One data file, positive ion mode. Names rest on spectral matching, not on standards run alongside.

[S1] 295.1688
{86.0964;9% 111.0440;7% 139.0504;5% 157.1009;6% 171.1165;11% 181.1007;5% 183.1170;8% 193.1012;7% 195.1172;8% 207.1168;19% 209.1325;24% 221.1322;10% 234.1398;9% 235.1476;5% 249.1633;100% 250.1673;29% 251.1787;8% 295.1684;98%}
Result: The ion is C20H23O2+. Estimated probability 0.98. RT 2.5 min.
Annotated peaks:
  295.1684 C20H23O2+ (precursor)
  251.1787 C19H23+
  249.1633 C19H21+
  235.1476 C18H19+
  221.1322 C17H17+
  209.1325 C16H17+
  207.1168 C16H15+
  195.1172 C15H15+
  193.1012 C15H13+
  183.1170 C14H15+
  181.1007 C14H13+
  171.1165 C13H15+
  157.1009 C12H13+
  111.0440 C6H7O2+

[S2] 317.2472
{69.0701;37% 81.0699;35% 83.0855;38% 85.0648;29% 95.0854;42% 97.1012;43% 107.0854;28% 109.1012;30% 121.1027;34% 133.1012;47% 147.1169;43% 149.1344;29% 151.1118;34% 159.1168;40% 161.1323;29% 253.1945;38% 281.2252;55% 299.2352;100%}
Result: Formula C21H32O2, ion [M+H]+. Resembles pregnenolone (CC(=O)C1CCC2C3CC=C4CC(O)CCC4(C)C3CCC12C) but not peak for peak; possibly an isomer. RT 4.7 min.
Annotated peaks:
  299.2352 C21H31O+
  281.2252 C21H29+
  161.1323 C12H17+
  159.1168 C12H15+
  147.1169 C11H15+
  133.1012 C10H13+
  109.1012 C8H13+
  107.0854 C8H11+
  95.0854 C7H11+
  85.0648 C5H9O+
  83.0855 C6H11+
  81.0699 C6H9+
  69.0701 C5H9+

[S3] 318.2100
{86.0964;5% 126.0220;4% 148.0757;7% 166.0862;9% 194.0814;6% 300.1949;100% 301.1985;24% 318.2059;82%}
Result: Not annotated. RT 2.8 min.

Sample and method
Species: Mus musculus
Mass spectrometer: Q Exactive
Genotype: Ldlr knockout
Medium: high-fat diet
Health: healthy
Method: RPLC positive mode Q Exactive
Treatment: air (control)
Material: feces
Time: age 12 weeks
Data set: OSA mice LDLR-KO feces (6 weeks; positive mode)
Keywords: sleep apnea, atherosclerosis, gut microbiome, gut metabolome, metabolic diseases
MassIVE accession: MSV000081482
